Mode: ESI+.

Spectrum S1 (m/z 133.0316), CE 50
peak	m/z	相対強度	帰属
1	44.979	24	CHS+ (C4H8O2 lost)
2	53.039	6	C4H5+ (CH4O2S lost)
3	57.034	13	C3H5O+ (C2H4OS lost)
4	58.995	11	C2H3S+ (C3H6O2 lost)
5	61.011	92	C2H5S+ (C3H4O2 lost)
6	85.010	8	C4H5S+ (CH4O2 lost)
7	85.028	12	C4H5O2+ (CH4S lost)
8	87.026	100	C4H7S+ (CH2O2 lost)
9	87.099	25
10	133.032	35	C5H9O2S+ precursor
Assignment: The ion is C5H9O2S+. RT 12.2 min.

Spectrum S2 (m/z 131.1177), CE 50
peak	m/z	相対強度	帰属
1	46.029	42	CH4NO+ (C5H11N lost)
2	58.029	23	C2H4NO+ (C4H11N lost)
3	69.070	53	C5H9+ (CH6N2O lost)
4	85.084	18
5	86.096	100	C5H12N+ (CH3NO lost)
6	103.054	27
7	113.060	10
8	114.091	44	C6H12NO+ (NH3 lost)
9	115.941	10
10	131.118	22	C6H15N2O+ precursor
Assignment: Likely formula C6H14N2O ([M+H]+, ion C6H15N2O+). Likely class: Carboxylic acids and derivatives. RT 12.2 min.
Structure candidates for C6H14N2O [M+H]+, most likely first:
N-(5-aminopentyl)formamide, NCCCCCNC=O (0.45)
something else (0.55)

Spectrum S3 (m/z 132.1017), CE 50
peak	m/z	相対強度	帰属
1	41.039	3	C3H5+ (C3H9NO2 lost)
2	43.054	3	C3H7+ (C3H7NO2 lost)
3	44.049	12	C2H6N+ (C4H8O2 lost)
4	56.049	5
5	57.033	11
6	58.029	4
7	68.049	3
8	69.070	6	C5H9+ (CH5NO2 lost)
9	86.060	5
10	86.096	100	C5H12N+ (CH2O2 lost)
Assignment: Formula C6H13NO2, ion [M+H]+. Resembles Leucine (CC(C)CC(N)C(=O)O) but not peak for peak; possibly an isomer. The spectrum does not separate it from Norleucine (CCCCC(N)C(=O)O). (Carboxylic acids and derivatives). RT 12.2 min.

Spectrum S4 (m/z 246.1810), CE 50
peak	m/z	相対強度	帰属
1	56.049	3
2	72.081	4
3	84.081	100	C5H10N+
4	129.102	5	C6H13N2O+
5	130.086	2
6	147.113	3
7	229.154	2
8	246.182	2	C11H24N3O3+ precursor
Assignment: Likely formula C11H23N3O3 ([M+H]+, ion C11H24N3O3+). Likely class: Carboxylic acids and derivatives. RT 12.2 min.
Structure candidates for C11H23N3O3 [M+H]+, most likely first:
Lysylvaline, CC(C)C(NC(=O)C(N)CCCCN)C(=O)O (0.30)
Valyllysine, CC(C)C(N)C(=O)NC(CCCCN)C(=O)O (0.05)
something else (0.65)

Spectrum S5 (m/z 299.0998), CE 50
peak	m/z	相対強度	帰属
1	69.070	14	C5H9+
2	70.029	6	C3H4NO+
3	84.081	5	C5H10N+
4	86.096	100	C5H12N+
5	116.034	9	C4H6NO3+
6	140.144	4	C9H18N+
7	173.881	3
Assignment: Likely formula C9H19N2O7P ([M+H]+, ion C9H20N2O7P+). Likely class: Carboxylic acids and derivatives. RT 12.2 min.
Structure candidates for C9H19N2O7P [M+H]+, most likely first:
CCC(C)C(N)C(=O)NC(COP(=O)(O)O)C(=O)O (in silico) (0.19)
CC(C)CC(N)C(=O)NC(COP(=O)(O)O)C(=O)O (in silico) (0.04)
something else (0.77)

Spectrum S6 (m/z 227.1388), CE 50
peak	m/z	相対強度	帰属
1	58.065	91	C3H8N+
2	68.050	49	C4H6N+
3	70.065	89	C4H8N+
4	71.891	39
5	72.080	52	C4H10N+
6	82.065	70	C5H8N+
7	86.096	80	C5H12N+
8	103.003	40
9	153.138	100	C9H17N2+ (C2H2O3 lost)
10	181.134	88	C10H17N2O+ (CH2O2 lost)
Assignment: Likely formula C11H18N2O3 ([M+H]+, ion C11H19N2O3+). Likely class: Carboxylic acids and derivatives. RT 12.2 min.
Structure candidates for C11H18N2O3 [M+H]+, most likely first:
cyclo(L-Leu-L-4-Hyp), CC(C)CC1NC(=O)C2CC(O)CN2C1=O (0.12)
CC(C)CC1NC(=O)C2C(O)CCN2C1=O (0.10)
CCC(C)C1NC(=O)C2C(O)CCN2C1=O (0.07)
CCC(C)C1NC(=O)C2CCC(O)N2C1=O (0.04)
Staphyloamide A, CCC(C)C1NC(=O)C2(O)CCCN2C1=O (0.04)
something else (0.63)

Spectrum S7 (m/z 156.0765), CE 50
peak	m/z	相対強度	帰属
1	82.052	5
2	83.060	15	C4H7N2+ (*Cc1cnc[nH]1)
3	93.045	10	C5H5N2+ (CH5NO2 lost)
4	95.060	8	C5H7N2+ (CH3NO2 lost)
5	110.071	100	C5H8N3+ histidine immonium
6	156.077	7	C6H10N3O2+ precursor
Assignment: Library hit: histidine; C6H9N3O2; [M+H]+; NC(Cc1cnc[nH]1)C(=O)O. Class: Organic acids and derivatives / Carboxylic acids and derivatives. RT 12.2 min.

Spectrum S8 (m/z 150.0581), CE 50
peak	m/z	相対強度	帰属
1	42.946	4
2	56.049	100	C3H6N+ (C2H6O2S lost)
3	61.011	72	C2H5S+ (C3H7NO2 lost)
4	74.060	7	C3H8NO+ (C2H4OS lost)
5	87.027	12	C4H7S+ (CH5NO2 lost)
6	102.055	9	C4H8NO2+ (CH4S lost)
7	104.053	35	C4H10NS+ (CH2O2 lost)
8	133.032	20	C5H9O2S+ (NH3 lost)
Assignment: C5H11NO2S, seen as [M+H]+. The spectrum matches Methionine, CSCCC(N)C(=O)O (MSI level 2). Belongs to Organic acids and derivatives / Carboxylic acids and derivatives. RT 12.2 min.

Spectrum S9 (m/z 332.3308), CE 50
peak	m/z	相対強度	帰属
1	58.065	39	C3H8N+
2	84.066	3
3	84.081	4	C5H10N+
4	91.054	100	C7H7+
5	240.269	19	C16H34N+ (C7H8 lost)
6	332.331	36	C23H42N+ precursor
Assignment: The ion is C23H42N+. Likely class: Benzene and substituted derivatives. RT 12.2 min.

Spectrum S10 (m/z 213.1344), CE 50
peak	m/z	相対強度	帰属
1	56.049	11	C3H6N+
2	58.065	16	C3H8N+
3	70.065	35	C4H8N+
4	72.081	12	C4H10N+
5	83.060	26	C4H7N2+
6	86.096	33	C5H12N+
7	93.045	14	C5H5N2+
8	110.071	100	C5H8N3+
9	116.071	13	C5H10NO2+ (C4H7N3 lost)
10	175.120	19	C6H15N4O2+ (C3H2 lost)
Assignment: Likely formula C9H16N4O2 ([M+H]+, ion C9H17N4O2+). Likely class: Carboxylic acids and derivatives. RT 12.2 min.
Structure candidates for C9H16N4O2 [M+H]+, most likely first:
3-aminopropyl (2S)-2-amino-3-(1H-imidazol-5-yl)propanoate, NCCCOC(=O)C(N)Cc1cnc[nH]1 (0.13)
NC(Cc1cnc[nH]1)C(=O)NCCCO (in silico) (0.06)
something else (0.81)

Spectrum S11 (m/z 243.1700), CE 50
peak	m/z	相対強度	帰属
1	56.049	7	C3H6N+
2	67.054	6	C5H7+
3	70.065	15	C4H8N+
4	84.044	14	C4H6NO+
5	84.081	100	C5H10N+
6	86.096	6	C5H12N+
7	98.060	8	C5H8NO+
8	98.097	39	C6H12N+
9	192.107	5
10	215.760	6
Assignment: The ion is C12H23N2O3+. RT 12.3 min.

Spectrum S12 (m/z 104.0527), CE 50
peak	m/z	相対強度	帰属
1	56.049	100	C3H6N+ (CH4S lost)
2	57.034	7
3	58.065	5	C3H8N+ (CH2S lost)
4	61.011	46	C2H5S+ (C2H5N lost)
5	74.060	5
6	79.091	2
7	87.044	7
Assignment: The ion is C4H10NS+. May be an in-source fragment. RT 12.3 min.

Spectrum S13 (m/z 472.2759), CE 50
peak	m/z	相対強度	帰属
1	70.065	100	C4H8N+
2	72.081	4	C4H10N+
3	84.081	35	C5H10N+
4	129.102	25	C6H13N2O+
5	148.060	2
6	245.113	43	C10H17N2O5+
Assignment: The ion is C21H38N5O7+. RT 12.3 min.

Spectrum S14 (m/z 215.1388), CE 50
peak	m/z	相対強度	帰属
1	70.065	100	C4H8N+
2	72.081	8	C4H10N+
3	215.138	2	C10H19N2O3+ precursor
Assignment: The ion is C10H19N2O3+. Likely class: Carboxylic acids and derivatives. May be an in-source fragment. RT 12.3 min.

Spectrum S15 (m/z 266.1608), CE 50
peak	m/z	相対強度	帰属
1	82.053	8
2	83.060	10	C4H7N2+
3	84.081	32	C5H10N+
4	93.045	5	C5H5N2+
5	110.071	100	C5H8N3+
6	129.102	13	C6H13N2O+
7	176.119	7	C10H14N3+ (C2H6N2O2 lost)
8	221.140	5
9	249.134	23	C12H17N4O2+ (NH3 lost)
10	266.161	6	C12H20N5O2+ precursor
Assignment: The ion is C12H20N5O2+. Likely class: Carboxylic acids and derivatives. RT 12.3 min.

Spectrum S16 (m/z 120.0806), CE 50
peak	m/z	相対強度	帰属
1	56.049	17	C3H6N+ (C5H4 lost)
2	74.060	20
3	77.038	3	C6H5+ (C2H5N lost)
4	91.054	7	C7H7+ (CH3N lost)
5	93.070	8	C7H9+ (HCN lost)
6	95.049	2
7	102.055	4
8	103.054	51	C8H7+ (NH3 lost)
9	105.044	2
10	120.081	100	C8H10N+ precursor
Assignment: The ion is C8H10N+. May be an in-source fragment. RT 12.3 min.

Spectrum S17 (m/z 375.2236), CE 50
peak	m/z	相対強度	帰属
1	70.065	35	C4H8N+
2	72.081	63	C4H10N+
3	84.045	33	C4H6NO+
4	84.081	100	C5H10N+
5	86.097	33	C5H12N+
6	129.102	28	C6H13N2O+
7	130.086	30	C6H12NO2+
8	147.113	32	C6H15N2O2+
9	183.113	22	C9H15N2O2+
10	201.124	30	C9H17N2O3+
Assignment: Likely formula C16H30N4O6 ([M+H]+, ion C16H31N4O6+). Likely class: Polypeptides. RT 12.3 min.
Structure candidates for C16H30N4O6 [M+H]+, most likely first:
glutamylvalyllysine, CC(C)C(NC(=O)C(N)CCC(=O)O)C(=O)NC(CCCCN)C(=O)O (0.53)
something else (0.47)

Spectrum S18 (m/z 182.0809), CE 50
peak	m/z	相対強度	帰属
1	51.944	35
2	67.915	34
3	68.022	38
4	91.054	64	C7H7+ (C2H5NO3 lost)
5	96.059	34
6	119.049	38	C8H7O+ (CH5NO2 lost)
7	123.044	63	C7H7O2+ (C2H5NO lost)
8	136.075	100	C8H10NO+ (CH2O2 lost)
9	136.087	39
10	164.080	35
Assignment: Likely formula C9H11NO3 ([M+H]+, ion C9H12NO3+). RT 12.3 min.
Structure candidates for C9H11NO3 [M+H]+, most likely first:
Tyrosine, NC(Cc1ccc(O)cc1)C(=O)O (0.37)
3-Hydroxyphenylalanine, NC(Cc1cccc(O)c1)C(=O)O (0.05)
something else (0.58)

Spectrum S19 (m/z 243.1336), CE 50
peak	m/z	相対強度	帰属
1	70.065	11	C4H8N+
2	84.044	11	C4H6NO+
3	84.081	100	C5H10N+
4	86.096	12	C5H12N+
5	98.096	53	C6H12N+
6	210.198	6
Assignment: The ion is C11H19N2O4+. RT 12.3 min.

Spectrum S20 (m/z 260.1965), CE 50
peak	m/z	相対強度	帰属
1	56.049	3	C3H6N+
2	84.081	100	C5H10N+
3	86.096	5	C5H12N+
4	129.102	5	C6H13N2O+
5	130.086	3	C6H12NO2+
6	147.113	5	C6H15N2O2+
7	243.170	3	C12H23N2O3+ (NH3 lost)
Assignment: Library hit: H-Lys-Leu-OH; C12H25N3O3; [M+H]+; CC(C)CC(NC(=O)C(N)CCCCN)C(=O)O. No standard was run, so an isomer is possible. Class: Organic acids and derivatives > Carboxylic acids and derivatives. RT 12.3 min.

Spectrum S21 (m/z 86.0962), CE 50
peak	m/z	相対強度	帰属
1	41.038	17	C3H5+ (C2H7N lost)
2	42.034	2	C2H4N+ (C3H8 lost)
3	43.054	15	C3H7+ (C2H5N lost)
4	44.049	51	C2H6N+ (C3H6 lost)
5	57.057	4
6	58.065	2
7	69.033	2
8	69.070	19	C5H9+ (NH3 lost)
9	86.096	100	C5H12N+ precursor
Assignment: The ion is C5H12N+. RT 12.3 min.

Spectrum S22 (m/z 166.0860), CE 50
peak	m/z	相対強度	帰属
1	79.054	2	C6H7+ (C3H5NO2 lost)
2	93.070	3	C7H9+ (C2H3NO2 lost)
3	103.054	15	C8H7+ (CH5NO2 lost)
4	107.049	3	C7H7O+ (C2H5NO lost)
5	120.081	100	C8H10N+ (CH2O2 lost)
Assignment: [M+H]+ of Phenylalanine (C9H11NO2); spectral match. C(N)(Cc1ccccc1)C(=O)O. Class: Carboxylic acids and derivatives. RT 12.3 min.

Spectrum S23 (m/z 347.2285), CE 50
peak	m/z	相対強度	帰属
1	56.050	7	C3H6N+
2	72.081	21	C4H10N+
3	74.060	15	C3H8NO+
4	84.044	7	C4H6NO+
5	84.081	100	C5H10N+
6	128.107	6	C7H14NO+
7	129.102	48	C6H13N2O+
8	130.086	10	C6H12NO2+
9	147.113	11	C6H15N2O2+
10	173.128	25	C8H17N2O2+
Assignment: Likely formula C15H30N4O5 ([M+H]+, ion C15H31N4O5+). Likely class: Polypeptides. RT 12.3 min.
Structure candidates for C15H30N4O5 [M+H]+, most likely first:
threonylvalyllysine, CC(C)C(NC(=O)C(N)C(C)O)C(=O)NC(CCCCN)C(=O)O (0.49)
something else (0.51)

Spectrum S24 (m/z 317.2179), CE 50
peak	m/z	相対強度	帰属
1	52.955	3
2	56.081	3
3	84.081	100	C5H10N+
4	101.107	5	C5H13N2+
5	129.102	33	C6H13N2O+
6	138.927	3
7	150.004	3
8	167.911	3
9	255.793	3
Assignment: Likely formula C14H28N4O4 ([M+H]+, ion C14H29N4O4+). Likely class: Polypeptides. RT 12.3 min.

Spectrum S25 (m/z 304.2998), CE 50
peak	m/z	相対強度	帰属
1	58.065	37	C3H8N+
2	84.081	12	C5H10N+
3	91.054	100	C7H7+
4	212.237	24	C14H30N+ (C7H8 lost)
5	304.299	33	C21H38N+ precursor
Assignment: [M]+ of C21H38N: Benzododecinium, CCCCCCCCCCCC[N+](C)(C)Cc1ccccc1, or an isomer much like it. Likely class: Benzene and substituted derivatives. RT 12.3 min.
Structure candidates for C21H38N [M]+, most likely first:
Benzododecinium, CCCCCCCCCCCC[N+](C)(C)Cc1ccccc1 (0.97)
something else (0.03)

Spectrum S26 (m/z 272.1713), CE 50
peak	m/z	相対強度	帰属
1	59.926	9
2	60.055	17
3	70.065	100	C4H8N+
4	72.081	19	C4H10N+
5	84.081	16	C5H10N+
6	116.071	16	C5H10NO2+
7	138.993	10
8	173.127	12
9	175.119	43	C6H15N4O2+ (C5H7NO lost)
10	272.170	9	C11H22N5O3+ precursor
Assignment: Likely formula C11H21N5O3 ([M+H]+, ion C11H22N5O3+). Likely class: Carboxylic acids and derivatives. RT 12.3 min.
Structure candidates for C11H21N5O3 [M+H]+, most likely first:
Prolylarginine, N=C(N)NCCCC(NC(=O)C1CCCN1)C(=O)O (0.06)
NC(N)=NCCCC(N)C(=O)N1CCCC1C(=O)O (0.04)
something else (0.90)

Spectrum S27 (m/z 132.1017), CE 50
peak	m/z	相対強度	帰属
1	43.054	3	C3H7+ (C3H7NO2 lost)
2	44.049	15	C2H6N+ (C4H8O2 lost)
3	56.049	4
4	57.033	11
5	58.029	4
6	68.049	4
7	69.070	5	C5H9+ (CH5NO2 lost)
8	84.044	3
9	86.060	5
10	86.096	100	C5H12N+ (CH2O2 lost)
Assignment: Level 3: C6H13NO2 | [M+H]+ | Leucine or isomer | CC(C)CC(N)C(=O)O Ambiguous: Norleucine (CCCCC(N)C(=O)O) fits too. Compound class: Organic acids and derivatives / Carboxylic acids and derivatives. RT 12.3 min.

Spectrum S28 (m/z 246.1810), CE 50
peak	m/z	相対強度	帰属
1	58.065	2
2	72.081	7	C4H10N+
3	84.081	100	C5H10N+
4	100.076	6	C5H10NO+
5	117.102	3
6	129.102	6	C6H13N2O+
7	130.086	4
8	147.113	5	C6H15N2O2+ (C5H9NO lost)
9	229.156	3
10	246.182	3	C11H24N3O3+ precursor
Assignment: Likely formula C11H23N3O3 ([M+H]+, ion C11H24N3O3+). Likely class: Carboxylic acids and derivatives. RT 12.3 min.
Structure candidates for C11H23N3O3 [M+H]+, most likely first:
Lysylvaline, CC(C)C(NC(=O)C(N)CCCCN)C(=O)O (0.30)
Valyllysine, CC(C)C(N)C(=O)NC(CCCCN)C(=O)O (0.05)
something else (0.65)

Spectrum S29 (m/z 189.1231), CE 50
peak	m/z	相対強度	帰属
1	44.050	52	C2H6N+
2	60.044	70	C2H6NO+
3	70.065	24	C4H8N+
4	72.081	61	C4H10N+
5	84.044	34	C4H6NO+
6	84.081	25	C5H10N+
7	85.028	35	C4H5O2+
8	86.097	100	C5H12N+
9	98.060	63	C5H8NO+ (C3H9NO2 lost)
10	126.055	79	C6H8NO2+ (C2H9NO lost)
Assignment: The ion is C8H17N2O3+. Likely class: Carboxylic acids and derivatives. May be an in-source fragment. RT 12.3 min.

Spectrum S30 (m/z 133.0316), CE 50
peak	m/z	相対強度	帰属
1	44.979	37	CHS+ (C4H8O2 lost)
2	53.038	9	C4H5+ (CH4O2S lost)
3	57.033	11	C3H5O+ (C2H4OS lost)
4	58.995	12	C2H3S+ (C3H6O2 lost)
5	61.011	94	C2H5S+ (C3H4O2 lost)
6	77.006	6	C2H5OS+ (C3H4O lost)
7	85.011	11	C4H5S+ (CH4O2 lost)
8	87.026	100	C4H7S+ (CH2O2 lost)
9	87.100	34
10	133.032	27	C5H9O2S+ precursor
Assignment: The ion is C5H9O2S+. RT 12.3 min.

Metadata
Species: Escherichia coli
Acquired on: Thermo Orbitrap Exploris 240
Sample: strain: clinical isolate; dose: 4x MIC; material: culture supernatant; time: 2 h
Study: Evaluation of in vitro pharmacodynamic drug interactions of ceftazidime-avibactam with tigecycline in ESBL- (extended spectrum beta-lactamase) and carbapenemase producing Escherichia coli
